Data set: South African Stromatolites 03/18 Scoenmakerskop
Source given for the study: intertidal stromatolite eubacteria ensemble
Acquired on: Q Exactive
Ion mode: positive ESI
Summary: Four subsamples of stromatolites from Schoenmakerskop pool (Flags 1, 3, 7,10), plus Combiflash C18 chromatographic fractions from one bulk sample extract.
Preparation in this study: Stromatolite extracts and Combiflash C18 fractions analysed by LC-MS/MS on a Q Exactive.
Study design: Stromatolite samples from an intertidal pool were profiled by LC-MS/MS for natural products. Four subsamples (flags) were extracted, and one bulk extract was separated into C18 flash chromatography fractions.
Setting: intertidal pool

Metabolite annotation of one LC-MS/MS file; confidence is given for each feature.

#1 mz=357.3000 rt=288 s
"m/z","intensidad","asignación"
"79.0545","1470",""
"81.0701","6489","C6H9+"
"83.0857","5122","C6H11+"
"85.0649","320",""
"85.1015","1169","C6H13+"
"93.0700","2485","C7H9+"
"95.0856","7866","C7H11+"
"97.0649","1570","C6H9O+"
"97.1013","5186","C7H13+"
"99.0804","376",""
"107.0856","3518","C8H11+"
"109.1013","4834","C8H13+"
"111.0805","1208","C7H11O+"
"111.1170","1753","C8H15+"
"121.1013","8647",""
"123.1169","1959",""
"125.0962","745","C8H13O+"
"125.1326","546",""
"135.1169","7739","C10H15+"
"137.1327","923","C10H17+"
"139.1116","820","C9H15O+"
"143.1430","315",""
"149.1327","3806","C11H17+"
"151.1482","1079","C11H19+"
"153.1283","475","C10H17O+"
"163.1481","1793","C12H19+"
"165.1640","1041","C12H21+"
"167.1432","307",""
"177.1644","936","C13H21+"
"191.1794","618","C14H23+"
"205.1956","397",""
"247.2423","7944","C18H31+"
"265.2528","8682","C18H33O+ (loss of C3H8O3)"
"283.2636","458",""
"339.2898","10000","C21H39O3+ (loss of H2O)"
"357.3036","485","C21H41O4+ precursor"
MG 18:1, C21H40O4, [M+H]+ (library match).

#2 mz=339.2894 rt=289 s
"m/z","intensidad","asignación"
"79.0544","565","C6H7+"
"81.0702","2102","C6H9+"
"83.0857","2612","C6H11+"
"85.1013","363","C6H13+"
"93.0699","700","C7H9+"
"95.0856","3208","C7H11+"
"97.0648","510","C6H9O+"
"97.1012","2374","C7H13+"
"107.0855","690","C8H11+"
"109.1015","1497","C8H13+"
"111.0805","370","C7H11O+"
"111.1170","865","C8H15+"
"121.1012","1654",""
"122.8497","192",""
"123.1167","413",""
"125.1331","243","C9H17+"
"135.1082","244",""
"135.1168","1467","C10H15+"
"149.1325","859","C11H17+"
"163.1478","263","C12H19+"
"177.1634","306","C13H21+"
"247.2428","726","C18H31+ (loss of C3H8O3)"
"265.2527","1153","C18H33O+ (loss of C3H6O2)"
"339.2897","10000","C21H39O3+ precursor"
Composition C21H39O3+; not identified further.

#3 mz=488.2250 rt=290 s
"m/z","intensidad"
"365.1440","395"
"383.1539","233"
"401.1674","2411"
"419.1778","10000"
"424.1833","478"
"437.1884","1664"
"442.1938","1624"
Unknown.

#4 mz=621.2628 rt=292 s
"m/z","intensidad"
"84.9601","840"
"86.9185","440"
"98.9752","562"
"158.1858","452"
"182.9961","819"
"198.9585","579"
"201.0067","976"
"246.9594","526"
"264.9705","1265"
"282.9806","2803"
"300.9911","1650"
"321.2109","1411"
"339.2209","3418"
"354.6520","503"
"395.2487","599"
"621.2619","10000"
No annotation.

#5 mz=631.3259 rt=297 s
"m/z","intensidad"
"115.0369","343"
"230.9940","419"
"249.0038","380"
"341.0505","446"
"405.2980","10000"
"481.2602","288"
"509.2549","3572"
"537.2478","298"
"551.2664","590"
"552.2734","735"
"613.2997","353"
No annotation.

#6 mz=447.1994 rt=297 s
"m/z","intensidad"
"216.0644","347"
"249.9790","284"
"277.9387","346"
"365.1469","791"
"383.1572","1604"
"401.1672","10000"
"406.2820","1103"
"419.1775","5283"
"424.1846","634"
No annotation.

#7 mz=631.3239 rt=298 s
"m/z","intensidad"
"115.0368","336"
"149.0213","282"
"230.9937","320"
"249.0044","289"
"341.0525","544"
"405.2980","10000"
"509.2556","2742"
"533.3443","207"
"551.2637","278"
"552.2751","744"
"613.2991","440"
Not annotated.

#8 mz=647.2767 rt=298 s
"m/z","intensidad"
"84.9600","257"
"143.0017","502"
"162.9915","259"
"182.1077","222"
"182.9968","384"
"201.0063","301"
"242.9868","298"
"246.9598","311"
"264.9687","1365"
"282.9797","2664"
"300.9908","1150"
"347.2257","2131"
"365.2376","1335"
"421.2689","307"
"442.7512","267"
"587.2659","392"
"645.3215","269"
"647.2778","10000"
Unassigned.

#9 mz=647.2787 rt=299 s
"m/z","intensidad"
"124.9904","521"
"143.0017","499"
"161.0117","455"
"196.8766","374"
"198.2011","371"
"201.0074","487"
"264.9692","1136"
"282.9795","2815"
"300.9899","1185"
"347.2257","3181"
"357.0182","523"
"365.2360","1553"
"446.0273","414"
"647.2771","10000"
Not annotated.

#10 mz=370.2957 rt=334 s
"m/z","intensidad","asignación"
"85.1014","3022","C6H13+"
"89.0598","3784",""
"93.0701","628","C7H9+"
"95.0494","429","C6H7O+"
"121.0649","7461","C8H9O+"
"133.0860","1636",""
"139.0756","850","C8H11O2+"
"147.0806","295",""
"165.0912","5542","C10H13O2+"
"183.0998","253",""
"209.1188","356",""
"227.1280","10000","C12H19O4+"
Ion C21H40NO4+, likely [M+NH4]+ of C21H36O4; structure open.
Candidates for C21H36O4 [M+NH4]+, with the chance of each: CCCCCCC(C)(C)c1ccc(OCCOCCOCCO)cc1: 29% | other: 71%

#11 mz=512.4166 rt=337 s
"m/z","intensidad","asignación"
"84.0238","259",""
"85.1012","362",""
"89.0598","10000","C4H9O2+"
"133.0860","8955","C6H13O3+"
"144.0831","322",""
"177.1120","2056","C8H17O4+"
"239.1486","530","C10H23O6+"
"283.1753","689","C12H27O7+"
"325.7525","300",""
"327.2009","4824","C14H31O8+"
"358.2141","301",""
Ion C26H58NO8+, likely [M+NH4]+ of C26H54O8; structure open. Likely class: Organooxygen compounds.
Candidates for C26H54O8 [M+NH4]+, with the chance of each: Dodecylheptaglycol, CCCCCCCCCCCCOCCOCCOCCOCCOCCOCCOCCO: 30% | CCCCCCCCCCC(C)OCCOCCOCCOCCOCCOCCOCCO (in silico): 5% | other: 65%

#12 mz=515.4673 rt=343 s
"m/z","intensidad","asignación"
"79.0545","1440","C6H7+"
"81.0701","8267","C6H9+"
"83.0857","2966","C6H11+"
"91.0544","425","C7H7+"
"93.0700","1929","C7H9+"
"95.0856","10000","C7H11+"
"97.1013","3191","C7H13+"
"105.0700","1105","C8H9+"
"107.0858","1302","C8H11+"
"109.1013","6143","C8H13+"
"111.1169","1317","C8H15+"
"119.0859","682","C9H11+"
"121.1013","4231",""
"123.1168","2991",""
"125.1329","486","C9H17+"
"131.0856","572","C10H11+"
"133.1016","649","C10H13+"
"135.1169","3081","C10H15+"
"137.1327","1177","C10H17+"
"145.1015","657","C11H13+"
"147.1169","462","C11H15+"
"149.1321","1417","C11H17+"
"151.1482","853","C11H19+"
"159.1163","338",""
"161.1326","587","C12H17+"
"163.1486","965","C12H19+"
"165.1644","1025","C12H21+"
"193.1958","350",""
"212.0241","319",""
"219.2103","355",""
"233.2256","387",""
"245.2273","370",""
"287.2740","321",""
"425.4143","3428","C31H53+ (loss of H10O5)"
"443.4259","3713","C31H55O+ (loss of H8O4)"
"461.4364","991","C31H57O2+ (loss of 3 H2O)"
Ion C31H63O5+, likely [M+H]+ of C31H62O5; structure open.
Candidates for C31H62O5 [M+H]+, with the chance of each: 2-[2,2,3,3-tetrakis(2-hydroxyethyl)cyclohenicosyl]ethanol, OCCC1CCCCCCCCCCCCCCCCCCC(CCO)(CCO)C1(CCO)CCO: 12% | [2,2,3,3-tetrakis(hydroxymethyl)cyclohexacosyl]methanol, OCC1CCCCCCCCCCCCCCCCCCCCCCCC(CO)(CO)C1(CO)CO: 6% | other: 82%

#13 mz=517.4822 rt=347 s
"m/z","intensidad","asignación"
"79.0546","793","C6H7+"
"81.0702","8140","C6H9+"
"83.0858","3318","C6H11+"
"93.0700","1000","C7H9+"
"95.0856","10000","C7H11+"
"97.1014","3569","C7H13+"
"107.0857","786","C8H11+"
"109.1014","5430","C8H13+"
"111.1172","1710","C8H15+"
"121.1013","2549",""
"123.1169","2654",""
"125.1328","439","C9H17+"
"135.1168","1848","C10H15+"
"137.1325","1620","C10H17+"
"149.1326","768","C11H17+"
"151.1482","662","C11H19+"
"163.1481","553","C12H19+"
"165.1642","484","C12H21+"
"177.1655","258",""
"179.1810","241",""
"183.1756","233",""
"191.1787","286",""
"193.1961","226",""
"205.1962","240",""
"236.7271","223",""
"261.2587","293",""
"305.2842","293",""
"313.9598","227",""
"347.3343","245",""
"349.3505","237",""
"356.9098","223",""
"372.8750","278",""
"427.4299","1388","C31H55+ (loss of H10O5)"
"445.4413","2216","C31H57O+ (loss of H8O4)"
"463.4504","865","C31H59O2+ (loss of 3 H2O)"
"481.4604","439","C31H61O3+ (loss of 2 H2O)"
Ion C31H65O5+, likely [M+H]+ of C31H64O5; structure open.

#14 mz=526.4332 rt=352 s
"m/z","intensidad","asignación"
"85.1014","1525","C6H13+"
"89.0598","10000",""
"99.1110","322",""
"113.0842","288",""
"133.0860","6992",""
"177.1120","1903",""
"203.8738","354",""
"227.2003","481","C14H27O2+"
"253.8427","300",""
"327.2026","2147","C14H31O8+"
"509.4034","822","C27H57O8+ (loss of NH3)"
Ion C27H60NO8+, likely [M+NH4]+ of C27H56O8; structure open. Likely class: Organooxygen compounds.
Candidates for C27H56O8 [M+NH4]+, with the chance of each: CCCCCCCCCCCCCOCCOCCOCCOCCOCCOCCOCCO: 19% | CCCCCCCCCCCC(C)OCCOCCOCCOCCOCCOCCOCCO (in silico): 10% | other: 71%

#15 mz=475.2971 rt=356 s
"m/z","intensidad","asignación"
"251.0471","8677","C12H12O4P+"
"307.1098","7002","C16H20O4P+"
"363.1724","10000","C20H28O4P+"
"419.2355","1685","C24H36O4P+ (loss of C4H8)"
Ion C28H44O4P+, likely [M+H]+ of C28H43O4P; structure open. Likely class: Organic phosphoric acids and derivatives.
Candidates for C28H43O4P [M+H]+, with the chance of each: bis(2,4-ditert-butylphenyl) hydrogen phosphate, CC(C)(C)c1ccc(OP(=O)(O)Oc2ccc(C(C)(C)C)cc2C(C)(C)C)c(C(C)(C)C)c1: 36% | other: 64%

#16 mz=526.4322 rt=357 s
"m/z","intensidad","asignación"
"85.1014","1708","C6H13+"
"87.0443","455","C4H7O2+"
"89.0599","10000",""
"97.1008","239",""
"99.1168","260",""
"107.0704","235",""
"111.1174","241",""
"113.1324","304",""
"133.0860","7266",""
"141.1643","294",""
"177.1123","1825",""
"183.2105","261",""
"239.1488","357",""
"283.1757","351",""
"327.2016","2627","C14H31O8+"
"468.9094","240",""
"509.4062","1311","C27H57O8+ (loss of NH3)"
Ion C27H60NO8+, likely [M+NH4]+ of C27H56O8; structure open. Likely class: Organooxygen compounds.
Candidates for C27H56O8 [M+NH4]+, with the chance of each: CCCCCCCCCCCCCOCCOCCOCCOCCOCCOCCOCCO: 19% | CCCCCCCCCCCC(C)OCCOCCOCCOCCOCCOCCOCCO (in silico): 10% | other: 71%

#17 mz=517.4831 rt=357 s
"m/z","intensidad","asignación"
"79.0545","632","C6H7+"
"81.0701","8325","C6H9+"
"83.0857","3284","C6H11+"
"85.1013","312",""
"93.0700","959","C7H9+"
"95.0856","10000","C7H11+"
"97.1012","4277","C7H13+"
"105.0700","281",""
"107.0855","931","C8H11+"
"109.1013","6855","C8H13+"
"111.1169","1971","C8H15+"
"121.1012","2343",""
"123.1169","3547",""
"125.1326","676","C9H17+"
"135.1168","2231","C10H15+"
"137.1326","1555","C10H17+"
"149.1326","975","C11H17+"
"151.1483","1111","C11H19+"
"163.1482","580","C12H19+"
"165.1640","895","C12H21+"
"177.1642","362",""
"179.1796","462","C13H23+"
"183.1744","223",""
"191.1797","269",""
"193.1950","326",""
"205.1951","219",""
"207.2107","258",""
"219.2113","267",""
"233.2270","247",""
"291.2696","255",""
"305.2851","278",""
"319.2993","224",""
"427.4297","1776","C31H55+ (loss of H10O5)"
"445.4404","2764","C31H57O+ (loss of H8O4)"
"463.4510","1449","C31H59O2+ (loss of 3 H2O)"
"481.4608","600","C31H61O3+ (loss of 2 H2O)"
Ion C31H65O5+, likely [M+H]+ of C31H64O5; structure open.

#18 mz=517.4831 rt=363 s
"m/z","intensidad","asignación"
"79.0545","671","C6H7+"
"81.0701","7427","C6H9+"
"83.0858","3325","C6H11+"
"85.1013","269",""
"93.0700","861","C7H9+"
"95.0856","10000","C7H11+"
"97.1013","3992","C7H13+"
"105.0699","391",""
"107.0856","847","C8H11+"
"109.1013","6680","C8H13+"
"111.1170","1946","C8H15+"
"121.1013","2454",""
"123.1169","3792",""
"125.1326","654","C9H17+"
"135.1169","2061","C10H15+"
"137.1326","1523","C10H17+"
"149.1328","1104","C11H17+"
"151.1483","856","C11H19+"
"163.1486","433","C12H19+"
"165.1639","825","C12H21+"
"177.1642","353",""
"179.1794","465","C13H23+"
"183.1749","235",""
"191.1798","214",""
"193.1952","257",""
"205.1954","250",""
"219.2113","250",""
"233.2268","285",""
"247.2430","229",""
"291.2688","279",""
"301.2899","225",""
"305.2839","277",""
"427.4305","1708","C31H55+ (loss of H10O5)"
"445.4408","2939","C31H57O+ (loss of H8O4)"
"463.4513","1749","C31H59O2+ (loss of 3 H2O)"
"481.4603","598","C31H61O3+ (loss of 2 H2O)"
Ion C31H65O5+, likely [M+H]+ of C31H64O5; structure open.
